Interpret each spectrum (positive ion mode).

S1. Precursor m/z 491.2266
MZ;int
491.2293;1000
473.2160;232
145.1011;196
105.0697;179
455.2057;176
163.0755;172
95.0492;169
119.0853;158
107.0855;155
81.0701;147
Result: Ion formula C26H35O9+; adduct and structure open. tR 6.3 min.
Annotated peaks: 491.2293 = precursor; 473.2160 = C26H33O8+ (loss of H2O); 455.2057 = C26H31O7+ (loss of 2 H2O); 163.0755 = C10H11O2+; 145.1011 = C11H13+; 119.0853 = C9H11+; 107.0855 = C8H11+; 105.0697 = C8H9+; 95.0492 = C6H7O+; 81.0701 = C6H9+

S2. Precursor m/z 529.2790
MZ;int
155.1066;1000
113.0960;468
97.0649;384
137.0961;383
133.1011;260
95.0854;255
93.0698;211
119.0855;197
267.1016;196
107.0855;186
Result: Ion formula C30H41O8+; adduct and structure open. tR 6.4 min.
Annotated peaks: 267.1016 = C17H15O3+; 155.1066 = C9H15O2+; 137.0961 = C9H13O+; 133.1011 = C10H13+; 119.0855 = C9H11+; 113.0960 = C7H13O+; 107.0855 = C8H11+; 97.0649 = C6H9O+; 95.0854 = C7H11+; 93.0698 = C7H9+

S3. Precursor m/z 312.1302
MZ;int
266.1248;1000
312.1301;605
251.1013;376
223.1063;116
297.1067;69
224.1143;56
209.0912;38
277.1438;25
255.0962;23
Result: Tentative composition C12H18N5O5+. tR 6.4 min.
Annotated peaks: 312.1301 = precursor; 266.1248 = C11H16N5O3+ (loss of CH2O2); 251.1013 = C10H13N5O3+•; 224.1143 = C9H14N5O2+ (loss of C3H4O3); 223.1063 = C9H13N5O2+•

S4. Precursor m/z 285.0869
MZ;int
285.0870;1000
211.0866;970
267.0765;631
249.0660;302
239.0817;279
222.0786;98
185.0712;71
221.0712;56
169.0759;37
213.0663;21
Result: C15H13N2O4+; most likely C15H12N2O4 as [M+H]+. No structure assigned. Likely class: Harmala alkaloids. tR 6.5 min.
Annotated peaks: 285.0870 = precursor; 267.0765 = C15H11N2O3+ (loss of H2O); 249.0660 = C15H9N2O2+ (loss of 2 H2O); 239.0817 = C14H11N2O2+ (loss of CH2O2); 222.0786 = C14H10N2O+•; 221.0712 = C14H9N2O+ (loss of CH2O2 + H2O); 211.0866 = C13H11N2O+ (loss of C2H2O3); 185.0712 = C11H9N2O+

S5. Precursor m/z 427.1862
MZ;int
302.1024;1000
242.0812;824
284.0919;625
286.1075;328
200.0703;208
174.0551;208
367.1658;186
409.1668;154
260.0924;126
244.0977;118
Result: Ion formula C23H27N2O6+; adduct and structure open. tR 6.5 min.
Annotated peaks: 367.1658 = C21H23N2O4+ (loss of C2H4O2); 302.1024 = C16H16NO5+; 286.1075 = C16H16NO4+; 284.0919 = C16H14NO4+; 260.0924 = C14H14NO4+; 244.0977 = C14H14NO3+; 242.0812 = C14H12NO3+; 200.0703 = C12H10NO2+; 174.0551 = C10H8NO2+

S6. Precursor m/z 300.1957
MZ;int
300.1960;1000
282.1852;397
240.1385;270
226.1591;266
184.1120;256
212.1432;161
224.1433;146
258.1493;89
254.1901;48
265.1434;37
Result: C19H26NO2+; most likely C19H25NO2 as [M+H]+. No structure assigned. tR 6.6 min.
Annotated peaks: 300.1960 = precursor; 282.1852 = C19H24NO+ (loss of H2O); 258.1493 = C16H20NO2+ (loss of C3H6); 254.1901 = C18H24N+ (loss of CH2O2); 240.1385 = C16H18NO+ (loss of C3H8O); 226.1591 = C16H20N+ (loss of C3H6O2); 224.1433 = C16H18N+ (loss of C3H8O2); 212.1432 = C15H18N+ (loss of C4H8O2); 184.1120 = C13H14N+

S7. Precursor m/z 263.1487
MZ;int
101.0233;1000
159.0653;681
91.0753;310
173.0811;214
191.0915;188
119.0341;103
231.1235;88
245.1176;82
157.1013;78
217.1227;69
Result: C12H23O6+; most likely C12H22O6 as [M+H]+. No structure assigned. tR 6.7 min.
Possible structures for C12H22O6 [M+H]+ (probability): bis(2-methoxypropyl) butanedioate, COC(C)COC(=O)CCC(=O)OCC(C)OC: 0.09; bis(3-methoxypropyl) butanedioate, COCCCOC(=O)CCC(=O)OCCCOC (in silico): 0.06; bis(1-methoxypropan-2-yl) butanedioate, COCC(C)OC(=O)CCC(=O)OC(C)COC (in silico): 0.03; none of these: 0.82
Annotated peaks: 231.1235 = C11H19O5+ (loss of CH4O); 191.0915 = C8H15O5+ (loss of C4H8O); 173.0811 = C8H13O4+ (loss of C4H10O2); 159.0653 = C7H11O4+; 119.0341 = C4H7O4+; 101.0233 = C4H5O3+; 91.0753 = C4H11O2+

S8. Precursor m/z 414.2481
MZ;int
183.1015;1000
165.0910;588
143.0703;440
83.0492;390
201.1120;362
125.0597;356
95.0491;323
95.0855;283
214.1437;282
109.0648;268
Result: C21H36NO7+; most likely C21H35NO7 as [M+H]+. No structure assigned. tR 7.0 min.
Annotated peaks: 214.1437 = C11H20NO3+; 201.1120 = C10H17O4+; 183.1015 = C10H15O3+; 165.0910 = C10H13O2+; 143.0703 = C7H11O3+; 125.0597 = C7H9O2+; 109.0648 = C7H9O+; 95.0855 = C7H11+; 95.0491 = C6H7O+; 83.0492 = C5H7O+

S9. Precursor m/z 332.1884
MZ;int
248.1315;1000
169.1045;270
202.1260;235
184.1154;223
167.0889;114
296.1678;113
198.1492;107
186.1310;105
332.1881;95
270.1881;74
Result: C16H30NO4S+; most likely C16H29NO4S as [M+H]+. No structure assigned. tR 7.0 min.
Annotated peaks: 332.1881 = precursor; 296.1678 = C16H26NO2S+ (loss of 2 H2O); 270.1881 = C15H28NOS+ (loss of CH2O3); 248.1315 = C11H22NO3S+ (loss of C5H8O); 202.1260 = C10H20NOS+; 198.1492 = C11H20NO2+; 186.1310 = C10H20NS+; 184.1154 = C10H18NS+; 169.1045 = C10H17S+; 167.0889 = C10H15S+

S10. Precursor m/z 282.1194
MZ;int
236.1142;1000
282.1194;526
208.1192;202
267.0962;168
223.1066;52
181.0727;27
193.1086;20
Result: C11H16N5O4+; most likely C11H15N5O4 as [M+H]+. No structure assigned. tR 7.0 min.
Annotated peaks: 282.1194 = precursor; 267.0962 = C10H13N5O4+•; 236.1142 = C10H14N5O2+ (loss of CH2O2); 208.1192 = C9H14N5O+ (loss of C2H2O3)

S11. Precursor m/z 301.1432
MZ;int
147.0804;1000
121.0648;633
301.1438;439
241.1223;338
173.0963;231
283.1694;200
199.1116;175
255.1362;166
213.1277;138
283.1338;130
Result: Ion formula C18H21O4+; adduct and structure open. tR 7.1 min.
Annotated peaks: 301.1438 = precursor; 283.1338 = C18H19O3+ (loss of H2O); 241.1223 = C16H17O2+ (loss of C2H4O2); 213.1277 = C15H17O+ (loss of C3H4O3); 199.1116 = C14H15O+; 173.0963 = C12H13O+; 147.0804 = C10H11O+; 121.0648 = C8H9O+

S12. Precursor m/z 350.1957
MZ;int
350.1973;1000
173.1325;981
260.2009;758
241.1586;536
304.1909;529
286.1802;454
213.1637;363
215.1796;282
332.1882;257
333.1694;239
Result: Ion formula C19H28NO5+; adduct and structure open. tR 7.1 min.
Annotated peaks: 350.1973 = precursor; 333.1694 = C19H25O5+ (loss of NH3); 304.1909 = C18H26NO3+ (loss of CH2O2); 286.1802 = C18H24NO2+ (loss of CH2O2 + H2O); 260.2009 = C17H26NO+ (loss of C2H2O4); 241.1586 = C17H21O+; 215.1796 = C16H23+; 213.1637 = C16H21+; 173.1325 = C13H17+

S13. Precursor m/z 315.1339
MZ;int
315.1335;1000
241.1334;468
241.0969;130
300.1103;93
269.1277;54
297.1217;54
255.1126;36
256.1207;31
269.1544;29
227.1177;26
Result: C17H19N2O4+; most likely C17H18N2O4 as [M+H]+. No structure assigned. tR 7.5 min.
Annotated peaks: 315.1335 = precursor; 300.1103 = C16H16N2O4+•; 269.1277 = C16H17N2O2+ (loss of CH2O2); 255.1126 = C15H15N2O2+ (loss of C2H4O2); 241.1334 = C15H17N2O+ (loss of C2H2O3); 241.0969 = C14H13N2O2+ (loss of C3H6O2); 227.1177 = C14H15N2O+ (loss of C3H4O3)

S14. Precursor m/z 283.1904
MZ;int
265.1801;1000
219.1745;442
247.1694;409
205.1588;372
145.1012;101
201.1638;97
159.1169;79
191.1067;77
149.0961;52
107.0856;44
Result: C16H27O4+; most likely C16H26O4 as [M+H]+. No structure assigned. tR 7.7 min.
Annotated peaks: 265.1801 = C16H25O3+ (loss of H2O); 247.1694 = C16H23O2+ (loss of 2 H2O); 219.1745 = C15H23O+ (loss of CH2O2 + H2O); 205.1588 = C14H21O+ (loss of C2H6O3); 201.1638 = C15H21+ (loss of CH6O4); 149.0961 = C10H13O+; 145.1012 = C11H13+; 107.0856 = C8H11+

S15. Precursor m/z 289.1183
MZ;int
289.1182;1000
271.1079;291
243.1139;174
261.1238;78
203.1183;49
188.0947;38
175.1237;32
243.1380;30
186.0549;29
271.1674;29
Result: C15H17N2O4+; most likely C15H16N2O4 as [M+H]+. No structure assigned. tR 7.7 min.
Annotated peaks: 289.1182 = precursor; 271.1079 = C15H15N2O3+ (loss of H2O); 261.1238 = C14H17N2O3+ (loss of CO); 203.1183 = C12H15N2O+ (loss of C3H2O3); 188.0947 = C11H12N2O+•; 186.0549 = C11H8NO2+; 175.1237 = C11H15N2+

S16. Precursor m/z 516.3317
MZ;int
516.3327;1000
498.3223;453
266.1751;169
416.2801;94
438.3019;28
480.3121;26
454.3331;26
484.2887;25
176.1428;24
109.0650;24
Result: Ion formula C30H46NO6+; adduct and structure open. tR 7.7 min.
Annotated peaks: 516.3327 = precursor; 498.3223 = C30H44NO5+ (loss of H2O); 480.3121 = C30H42NO4+ (loss of 2 H2O); 454.3331 = C29H44NO3+ (loss of CH2O3); 438.3019 = C28H40NO3+ (loss of C2H6O3); 416.2801 = C25H38NO4+; 266.1751 = C15H24NO3+; 176.1428 = C12H18N+; 109.0650 = C7H9O+

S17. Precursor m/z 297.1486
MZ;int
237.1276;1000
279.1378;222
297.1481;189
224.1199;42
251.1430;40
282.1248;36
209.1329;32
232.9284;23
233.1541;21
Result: Ion formula C19H21O3+; adduct and structure open. tR 8.1 min.
Annotated peaks: 297.1481 = precursor; 279.1378 = C19H19O2+ (loss of H2O); 251.1430 = C18H19O+ (loss of CH2O2); 237.1276 = C17H17O+ (loss of C2H4O2)

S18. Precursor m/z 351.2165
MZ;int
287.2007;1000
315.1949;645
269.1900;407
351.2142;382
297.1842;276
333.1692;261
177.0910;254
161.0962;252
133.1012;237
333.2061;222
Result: Ion formula C20H31O5+; adduct and structure open. tR 8.4 min.
Annotated peaks: 351.2142 = precursor; 333.2061 = C20H29O4+ (loss of H2O); 315.1949 = C20H27O3+ (loss of 2 H2O); 297.1842 = C20H25O2+ (loss of 3 H2O); 287.2007 = C19H27O2+ (loss of CH2O2 + H2O); 269.1900 = C19H25O+ (loss of CH6O4); 177.0910 = C11H13O2+; 161.0962 = C11H13O+; 133.1012 = C10H13+

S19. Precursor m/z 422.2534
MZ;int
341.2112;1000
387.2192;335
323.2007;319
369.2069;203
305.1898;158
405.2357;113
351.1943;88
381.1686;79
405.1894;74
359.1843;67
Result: C23H36NO6+; most likely C23H32O6 as [M+NH4]+. No structure assigned. tR 8.5 min.
Annotated peaks: 369.2069 = C23H29O4+ (loss of 2 H2O + NH3); 359.1843 = C21H27O5+ (loss of C2H9NO); 351.1943 = C23H27O3+ (loss of H9NO3); 341.2112 = C22H29O3+ (loss of CH7NO3); 323.2007 = C22H27O2+ (loss of CH9NO4); 305.1898 = C22H25O+

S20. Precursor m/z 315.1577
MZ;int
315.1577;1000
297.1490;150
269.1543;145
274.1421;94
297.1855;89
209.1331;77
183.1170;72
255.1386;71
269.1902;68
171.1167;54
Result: Ion formula C19H23O4+; adduct and structure open. tR 8.6 min.
Annotated peaks: 315.1577 = precursor; 297.1490 = C19H21O3+ (loss of H2O); 269.1543 = C18H21O2+ (loss of CH2O2); 255.1386 = C17H19O2+ (loss of C2H4O2); 209.1331 = C16H17+; 183.1170 = C14H15+; 171.1167 = C13H15+

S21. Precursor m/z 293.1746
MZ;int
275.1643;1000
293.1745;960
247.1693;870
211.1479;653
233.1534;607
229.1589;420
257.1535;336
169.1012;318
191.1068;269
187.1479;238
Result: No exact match. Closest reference: parthenolide, C=C1C(=O)OC2C1CCC(C)=CCCC1(C)OC21 ([M+H]+ 249.1485), shifted by +44.0262 (+C2H4O). So [M+H]+ of C17H24O4. Treat the relationship as a lead only. tR 8.8 min.
Annotated peaks: 293.1745 = precursor; 275.1643 = C17H23O3+ (loss of H2O); 257.1535 = C17H21O2+ (loss of 2 H2O); 247.1693 = C16H23O2+ (loss of CH2O2); 233.1534 = C15H21O2+ (loss of C2H4O2); 229.1589 = C16H21O+ (loss of CH2O2 + H2O); 191.1068 = C12H15O2+; 187.1479 = C14H19+

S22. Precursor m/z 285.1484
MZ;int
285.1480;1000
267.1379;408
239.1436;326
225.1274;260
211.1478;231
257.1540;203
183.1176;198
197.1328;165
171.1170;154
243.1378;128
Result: Ion formula C18H21O3+; adduct and structure open. tR 8.9 min.
Annotated peaks: 285.1480 = precursor; 267.1379 = C18H19O2+ (loss of H2O); 257.1540 = C17H21O2+ (loss of CO); 243.1378 = C16H19O2+ (loss of C2H2O); 239.1436 = C17H19O+ (loss of CH2O2); 225.1274 = C16H17O+ (loss of C2H4O2); 211.1478 = C16H19+ (loss of C2H2O3); 197.1328 = C15H17+ (loss of C3H4O3); 183.1176 = C14H15+; 171.1170 = C13H15+

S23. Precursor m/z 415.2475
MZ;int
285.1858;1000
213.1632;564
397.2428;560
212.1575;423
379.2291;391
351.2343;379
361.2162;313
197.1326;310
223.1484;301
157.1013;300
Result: Ion formula C25H35O5+; adduct and structure open. tR 8.9 min.
Annotated peaks: 361.2162 = C25H29O2+ (loss of 3 H2O); 285.1858 = C19H25O2+; 223.1484 = C17H19+; 213.1632 = C16H21+; 197.1326 = C15H17+; 157.1013 = C12H13+

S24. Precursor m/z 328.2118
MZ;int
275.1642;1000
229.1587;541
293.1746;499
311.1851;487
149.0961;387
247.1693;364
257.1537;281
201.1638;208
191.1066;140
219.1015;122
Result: Level 3: related to the [M+NH4]+ ion of Isolactarorufin, CC1(C)CC2C(C1)C(C)(O)C13CC1(COC3=O)C2O, with +C2H4O (+44.0262 Da). That gives C17H26O5 ([M+NH4]+). The scaffold is a hypothesis. tR 9.1 min.
Annotated peaks: 311.1851 = C17H27O5+ (loss of NH3); 293.1746 = C17H25O4+ (loss of H2O + NH3); 275.1642 = C17H23O3+ (loss of 2 H2O + NH3); 257.1537 = C17H21O2+ (loss of H9NO3); 247.1693 = C16H23O2+ (loss of CH7NO3); 229.1587 = C16H21O+ (loss of CH9NO4); 149.0961 = C10H13O+

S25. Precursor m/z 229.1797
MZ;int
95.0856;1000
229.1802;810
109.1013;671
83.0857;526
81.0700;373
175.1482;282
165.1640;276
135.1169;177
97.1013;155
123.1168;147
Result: Level 3: related to the [M+H-H2O]+ ion of Brassylic acid, O=C(O)CCCCCCCCCCCC(=O)O, with +H2 (+2.0157 Da). Ion formula C13H25O3+. Reads as two more hydrogens (a reduced form). The formula is firmer than the structure. tR 9.2 min.
Annotated peaks: 229.1802 = precursor; 175.1482 = C13H19+ (loss of 3 H2O); 165.1640 = C12H21+ (loss of CH2O2 + H2O); 135.1169 = C10H15+ (loss of C3H10O3); 123.1168 = C9H15+; 109.1013 = C8H13+; 97.1013 = C7H13+; 95.0856 = C7H11+; 83.0857 = C6H11+; 81.0700 = C6H9+

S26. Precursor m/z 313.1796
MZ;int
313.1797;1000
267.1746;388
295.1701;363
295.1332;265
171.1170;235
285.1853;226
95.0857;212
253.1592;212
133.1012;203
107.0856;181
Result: Ion formula C20H25O3+; adduct and structure open. tR 9.2 min.
Annotated peaks: 313.1797 = precursor; 295.1701 = C20H23O2+ (loss of H2O); 285.1853 = C19H25O2+ (loss of CO); 267.1746 = C19H23O+ (loss of CH2O2); 253.1592 = C18H21O+ (loss of C2H4O2); 171.1170 = C13H15+; 133.1012 = C10H13+; 107.0856 = C8H11+; 95.0857 = C7H11+

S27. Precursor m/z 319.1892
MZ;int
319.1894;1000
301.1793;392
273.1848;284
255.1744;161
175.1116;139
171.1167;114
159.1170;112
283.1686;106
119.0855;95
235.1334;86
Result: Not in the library, but it fragments like parthenolide (C=C1C(=O)OC2C1CCC(C)=CCCC1(C)OC21) offset by +70.0419 = +C4H6O. Ion C19H27O4+, neutral C19H26O4. The formula is firmer than the structure. tR 9.2 min.
Annotated peaks: 319.1894 = precursor; 301.1793 = C19H25O3+ (loss of H2O); 283.1686 = C19H23O2+ (loss of 2 H2O); 273.1848 = C18H25O2+ (loss of CH2O2); 255.1744 = C18H23O+ (loss of CH2O2 + H2O); 175.1116 = C12H15O+; 171.1167 = C13H15+; 159.1170 = C12H15+; 119.0855 = C9H11+

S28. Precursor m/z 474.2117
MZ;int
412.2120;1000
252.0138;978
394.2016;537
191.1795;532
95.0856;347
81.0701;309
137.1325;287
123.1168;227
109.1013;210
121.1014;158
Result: Ion formula C25H32NO8+; adduct and structure open. Likely class: Naphthopyrans. tR 9.3 min.
Annotated peaks: 412.2120 = C24H30NO5+ (loss of CH2O3); 394.2016 = C24H28NO4+ (loss of CH4O4); 252.0138 = C10H6NO7+; 191.1795 = C14H23+; 137.1325 = C10H17+; 123.1168 = C9H15+; 121.1014 = C9H13+; 109.1013 = C8H13+; 95.0856 = C7H11+; 81.0701 = C6H9+

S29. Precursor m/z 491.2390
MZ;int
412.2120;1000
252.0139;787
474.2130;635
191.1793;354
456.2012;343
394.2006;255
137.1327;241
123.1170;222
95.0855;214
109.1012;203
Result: C25H35N2O8+; most likely C25H31NO8 as [M+NH4]+. No structure assigned. tR 9.3 min.
Annotated peaks: 474.2130 = C25H32NO8+ (loss of NH3); 456.2012 = C25H30NO7+ (loss of H2O + NH3); 412.2120 = C24H30NO5+ (loss of CH5NO3); 394.2006 = C24H28NO4+ (loss of CH7NO4); 252.0139 = C10H6NO7+; 191.1793 = C14H23+; 137.1327 = C10H17+; 123.1170 = C9H15+; 109.1012 = C8H13+; 95.0855 = C7H11+

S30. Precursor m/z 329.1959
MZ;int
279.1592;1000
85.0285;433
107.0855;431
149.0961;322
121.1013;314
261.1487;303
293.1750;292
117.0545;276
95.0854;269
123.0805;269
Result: Ion formula C17H29O6+; adduct and structure open. tR 9.5 min.
Annotated peaks: 293.1750 = C17H25O4+ (loss of 2 H2O); 279.1592 = C16H23O4+ (loss of CH6O2); 261.1487 = C16H21O3+ (loss of CH8O3); 149.0961 = C10H13O+; 123.0805 = C8H11O+; 121.1013 = C9H13+; 117.0545 = C5H9O3+; 107.0855 = C8H11+; 95.0854 = C7H11+; 85.0285 = C4H5O2+

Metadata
Source given for the study: environmental samples
Acquired on: Q Exactive
Study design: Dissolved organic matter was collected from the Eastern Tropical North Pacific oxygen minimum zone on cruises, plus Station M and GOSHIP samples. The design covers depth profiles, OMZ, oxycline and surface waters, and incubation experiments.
This injection: extract: solid phase extraction (PPL), methanol; material: dissolved organic matter from seawater (PPL extract); method: C18 reverse phase, Q Exactive, positive ESI; setting: oxycline
Dataset: Lab ETNP 2017 and 2018
MassIVE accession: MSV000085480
